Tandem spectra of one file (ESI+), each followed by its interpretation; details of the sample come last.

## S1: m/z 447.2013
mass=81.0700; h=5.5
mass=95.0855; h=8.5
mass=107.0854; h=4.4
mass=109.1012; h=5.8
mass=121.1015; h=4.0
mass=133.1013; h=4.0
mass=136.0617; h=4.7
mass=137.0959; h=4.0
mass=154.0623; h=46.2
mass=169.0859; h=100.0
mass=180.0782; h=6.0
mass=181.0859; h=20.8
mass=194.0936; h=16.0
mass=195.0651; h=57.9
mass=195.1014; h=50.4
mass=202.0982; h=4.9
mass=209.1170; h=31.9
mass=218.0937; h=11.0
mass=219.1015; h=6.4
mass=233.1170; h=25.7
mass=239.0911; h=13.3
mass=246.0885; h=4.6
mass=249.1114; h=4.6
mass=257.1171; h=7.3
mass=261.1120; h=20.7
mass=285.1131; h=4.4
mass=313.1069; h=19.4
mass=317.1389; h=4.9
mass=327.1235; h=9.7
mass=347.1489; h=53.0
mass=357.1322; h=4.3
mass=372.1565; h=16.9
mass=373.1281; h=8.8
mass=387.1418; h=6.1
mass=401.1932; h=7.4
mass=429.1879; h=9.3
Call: Likely formula C24H30O8 ([M+H]+, ion C24H31O8+). (p = 0.82). Retention 4.6 min.
Structure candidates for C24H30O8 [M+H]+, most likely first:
  0.45 3,4-dimethyl-5,5-bis(3,4,5-trimethoxyphenyl)oxolan-2-one, COc1cc(C2(c3cc(OC)c(OC)c(OC)c3)OC(=O)C(C)C2C)cc(OC)c1OC
  0.08 COc1cc(C2OC3(c4cc(OC)c(OC)c(OC)c4)OC3(C)C2C)cc(OC)c1OC
  0.47 none of these
Annotated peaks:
  81.0700: C6H9+
  95.0855: C7H11+
  107.0854: C8H11+
  109.1012: C8H13+
  154.0623: C8H10O3+•
  169.0859: C9H13O3+
  181.0859: C10H13O3+
  194.0936: C11H14O3+•
  195.0651: C10H11O4+
  195.1014: C11H15O3+
  209.1170: C12H17O3+
  218.0937: C13H14O3+•
  219.1015: C13H15O3+
  233.1170: C14H17O3+
  239.0911: C12H15O5+
  249.1114: C14H17O4+
  257.1171: C16H17O3+
  261.1120: C15H17O4+
  285.1131: C17H17O4+
  313.1069: C18H17O5+
  317.1389: C18H21O5+
  327.1235: C19H19O5+
  347.1489: C19H23O6+
  357.1322: C20H21O6+
  372.1565: C21H24O6+•
  373.1281: C20H21O7+

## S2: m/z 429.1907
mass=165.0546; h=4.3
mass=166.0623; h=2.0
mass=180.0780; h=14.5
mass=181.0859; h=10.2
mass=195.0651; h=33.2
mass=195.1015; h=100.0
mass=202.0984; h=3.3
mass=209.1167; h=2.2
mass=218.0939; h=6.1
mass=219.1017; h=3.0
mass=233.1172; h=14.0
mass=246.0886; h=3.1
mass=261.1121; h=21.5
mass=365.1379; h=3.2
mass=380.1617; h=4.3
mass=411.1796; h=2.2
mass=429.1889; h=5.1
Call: The ion is C24H29O7+. (p = 1.00). Retention 4.6 min.
Annotated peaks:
  165.0546: C9H9O3+
  180.0780: C10H12O3+•
  181.0859: C10H13O3+
  195.0651: C10H11O4+
  195.1015: C11H15O3+
  233.1172: C14H17O3+
  261.1121: C15H17O4+
  429.1889: precursor

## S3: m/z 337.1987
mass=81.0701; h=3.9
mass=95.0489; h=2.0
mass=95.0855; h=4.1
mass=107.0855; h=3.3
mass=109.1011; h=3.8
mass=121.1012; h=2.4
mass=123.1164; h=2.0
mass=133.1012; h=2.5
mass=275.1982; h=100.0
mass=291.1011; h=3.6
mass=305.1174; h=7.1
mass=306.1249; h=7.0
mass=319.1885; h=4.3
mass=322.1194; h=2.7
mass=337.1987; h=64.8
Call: Likely formula C17H30O5 ([M+Na]+, ion C17H30NaO5+). (p = 0.93). Retention 4.6 min.
Annotated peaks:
  95.0855: C7H11+
  275.1982: C16H28NaO2+
  319.1885: C17H28NaO4+
  337.1987: precursor

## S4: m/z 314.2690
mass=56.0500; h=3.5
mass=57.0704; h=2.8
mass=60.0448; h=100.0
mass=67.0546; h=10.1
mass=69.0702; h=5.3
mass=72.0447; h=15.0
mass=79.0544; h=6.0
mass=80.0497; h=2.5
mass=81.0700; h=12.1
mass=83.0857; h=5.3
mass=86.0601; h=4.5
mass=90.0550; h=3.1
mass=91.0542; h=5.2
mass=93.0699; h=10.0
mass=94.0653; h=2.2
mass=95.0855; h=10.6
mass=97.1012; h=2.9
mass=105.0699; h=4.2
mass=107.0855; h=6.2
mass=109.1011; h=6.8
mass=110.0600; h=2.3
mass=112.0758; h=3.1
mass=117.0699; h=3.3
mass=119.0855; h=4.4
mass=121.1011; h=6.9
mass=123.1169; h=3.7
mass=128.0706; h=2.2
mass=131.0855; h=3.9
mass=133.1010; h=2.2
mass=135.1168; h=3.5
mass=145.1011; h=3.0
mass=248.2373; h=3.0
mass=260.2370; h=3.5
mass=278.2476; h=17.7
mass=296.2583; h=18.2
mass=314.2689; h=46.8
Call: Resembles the [M+H]+ spectrum of 3-hydroxyhexadecanoyl glycine (CCCCCCCCCCCCCC(O)CC(=O)NCC(=O)O, m/z 330.2639); the precursor differs by -O. Formula C18H35NO3, [M+H]+. The scaffold is a hypothesis. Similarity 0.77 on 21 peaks. Retention 4.6 min.
Annotated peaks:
  57.0704: C4H9+
  60.0448: C2H6NO+
  67.0546: C5H7+
  69.0702: C5H9+
  79.0544: C6H7+
  81.0700: C6H9+
  83.0857: C6H11+
  93.0699: C7H9+
  95.0855: C7H11+
  97.1012: C7H13+
  107.0855: C8H11+
  109.1011: C8H13+
  112.0758: C6H10NO+
  123.1169: C9H15+
  296.2583: C18H34NO2+
  314.2689: precursor

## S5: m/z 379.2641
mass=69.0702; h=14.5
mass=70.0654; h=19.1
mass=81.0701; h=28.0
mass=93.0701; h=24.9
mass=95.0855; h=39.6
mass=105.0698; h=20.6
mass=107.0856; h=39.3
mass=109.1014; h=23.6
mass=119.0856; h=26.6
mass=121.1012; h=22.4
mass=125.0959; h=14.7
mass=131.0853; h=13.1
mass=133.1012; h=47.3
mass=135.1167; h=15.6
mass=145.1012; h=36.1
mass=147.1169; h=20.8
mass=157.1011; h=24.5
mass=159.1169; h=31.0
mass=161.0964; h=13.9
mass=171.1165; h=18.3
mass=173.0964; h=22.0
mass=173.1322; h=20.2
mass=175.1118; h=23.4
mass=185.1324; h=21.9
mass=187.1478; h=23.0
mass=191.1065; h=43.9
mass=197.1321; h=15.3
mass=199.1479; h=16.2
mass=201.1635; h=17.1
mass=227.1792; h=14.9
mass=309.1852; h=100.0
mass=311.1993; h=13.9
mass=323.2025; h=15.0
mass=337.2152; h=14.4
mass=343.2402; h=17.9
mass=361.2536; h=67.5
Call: Not annotated. Retention 4.6 min.

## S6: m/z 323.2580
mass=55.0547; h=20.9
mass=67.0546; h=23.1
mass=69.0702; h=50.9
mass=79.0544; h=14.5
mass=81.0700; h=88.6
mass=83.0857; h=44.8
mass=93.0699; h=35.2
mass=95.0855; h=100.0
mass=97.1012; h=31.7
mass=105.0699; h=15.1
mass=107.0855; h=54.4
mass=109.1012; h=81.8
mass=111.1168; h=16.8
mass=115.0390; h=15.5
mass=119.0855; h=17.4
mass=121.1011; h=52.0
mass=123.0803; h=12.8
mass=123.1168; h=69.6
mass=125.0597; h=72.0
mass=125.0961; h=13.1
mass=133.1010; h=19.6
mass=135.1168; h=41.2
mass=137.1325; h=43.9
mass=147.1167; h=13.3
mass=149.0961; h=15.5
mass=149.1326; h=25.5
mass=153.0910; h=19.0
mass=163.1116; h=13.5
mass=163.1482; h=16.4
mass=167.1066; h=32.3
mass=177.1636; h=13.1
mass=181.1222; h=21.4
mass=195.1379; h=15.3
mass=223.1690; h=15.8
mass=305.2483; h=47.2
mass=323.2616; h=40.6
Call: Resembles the [M+H-H2O]+ spectrum of FA 18:1 (m/z 265.2526); the precursor differs by +C2H2O2. That gives C20H35O3+. The link is tentative. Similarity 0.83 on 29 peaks. Retention 4.6 min.
Annotated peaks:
  55.0547: C4H7+
  67.0546: C5H7+
  69.0702: C5H9+
  79.0544: C6H7+
  81.0700: C6H9+
  83.0857: C6H11+
  93.0699: C7H9+
  95.0855: C7H11+
  97.1012: C7H13+
  107.0855: C8H11+
  109.1012: C8H13+
  111.1168: C8H15+
  115.0390: C5H7O3+
  123.1168: C9H15+
  125.0597: C7H9O2+
  125.0961: C8H13O+
  137.1325: C10H17+
  149.1326: C11H17+
  153.0910: C9H13O2+
  163.1482: C12H19+
  167.1066: C10H15O2+
  177.1636: C13H21+
  181.1222: C11H17O2+
  195.1379: C12H19O2+
  223.1690: C14H23O2+
  305.2483: C20H33O2+
  323.2616: precursor

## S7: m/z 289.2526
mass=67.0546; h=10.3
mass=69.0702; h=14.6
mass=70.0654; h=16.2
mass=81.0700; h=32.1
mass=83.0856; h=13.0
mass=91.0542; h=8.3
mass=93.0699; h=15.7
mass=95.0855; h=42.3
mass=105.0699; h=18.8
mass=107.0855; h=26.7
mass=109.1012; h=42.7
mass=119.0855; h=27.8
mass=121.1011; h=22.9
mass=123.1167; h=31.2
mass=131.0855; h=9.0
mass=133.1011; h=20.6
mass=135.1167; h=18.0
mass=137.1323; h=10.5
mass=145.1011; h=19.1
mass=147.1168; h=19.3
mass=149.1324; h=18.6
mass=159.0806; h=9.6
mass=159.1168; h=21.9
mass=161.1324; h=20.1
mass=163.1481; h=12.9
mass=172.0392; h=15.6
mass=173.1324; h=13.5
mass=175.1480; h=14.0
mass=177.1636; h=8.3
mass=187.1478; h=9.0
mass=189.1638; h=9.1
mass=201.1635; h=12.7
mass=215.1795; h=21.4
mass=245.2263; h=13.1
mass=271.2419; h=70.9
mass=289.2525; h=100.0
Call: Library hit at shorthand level: FA 20:3 | C20H34O2 | [M+H-H2O]+. Compound class: fatty acid. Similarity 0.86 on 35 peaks. Retention 4.6 min.
Annotated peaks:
  67.0546: C5H7+
  69.0702: C5H9+
  81.0700: C6H9+
  83.0856: C6H11+
  91.0542: C7H7+
  93.0699: C7H9+
  95.0855: C7H11+
  105.0699: C8H9+
  107.0855: C8H11+
  109.1012: C8H13+
  119.0855: C9H11+
  123.1167: C9H15+
  131.0855: C10H11+
  137.1323: C10H17+
  145.1011: C11H13+
  147.1168: C11H15+
  149.1324: C11H17+
  159.1168: C12H15+
  161.1324: C12H17+
  163.1481: C12H19+
  173.1324: C13H17+
  175.1480: C13H19+
  177.1636: C13H21+
  187.1478: C14H19+
  189.1638: C14H21+
  201.1635: C15H21+
  215.1795: C16H23+
  245.2263: C18H29+
  271.2419: C20H31+
  289.2525: precursor

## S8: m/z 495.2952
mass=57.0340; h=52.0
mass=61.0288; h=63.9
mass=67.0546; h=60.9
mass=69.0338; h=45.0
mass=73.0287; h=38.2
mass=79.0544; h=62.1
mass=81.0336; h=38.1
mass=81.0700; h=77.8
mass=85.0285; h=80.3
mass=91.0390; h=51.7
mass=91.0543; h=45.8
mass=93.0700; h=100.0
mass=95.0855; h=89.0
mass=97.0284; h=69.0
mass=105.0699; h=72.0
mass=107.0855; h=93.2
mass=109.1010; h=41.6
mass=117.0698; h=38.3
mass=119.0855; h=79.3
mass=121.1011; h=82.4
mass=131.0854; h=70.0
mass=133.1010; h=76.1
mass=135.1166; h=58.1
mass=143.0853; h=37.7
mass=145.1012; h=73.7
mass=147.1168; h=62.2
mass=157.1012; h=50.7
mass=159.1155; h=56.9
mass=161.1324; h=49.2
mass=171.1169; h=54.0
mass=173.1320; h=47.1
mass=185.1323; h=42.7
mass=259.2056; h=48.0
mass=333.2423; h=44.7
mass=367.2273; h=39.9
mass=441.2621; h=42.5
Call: Unknown. Retention 4.6 min.

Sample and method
Source given for the study: environmental samples
Mass spectrometer: Q Exactive
Preparation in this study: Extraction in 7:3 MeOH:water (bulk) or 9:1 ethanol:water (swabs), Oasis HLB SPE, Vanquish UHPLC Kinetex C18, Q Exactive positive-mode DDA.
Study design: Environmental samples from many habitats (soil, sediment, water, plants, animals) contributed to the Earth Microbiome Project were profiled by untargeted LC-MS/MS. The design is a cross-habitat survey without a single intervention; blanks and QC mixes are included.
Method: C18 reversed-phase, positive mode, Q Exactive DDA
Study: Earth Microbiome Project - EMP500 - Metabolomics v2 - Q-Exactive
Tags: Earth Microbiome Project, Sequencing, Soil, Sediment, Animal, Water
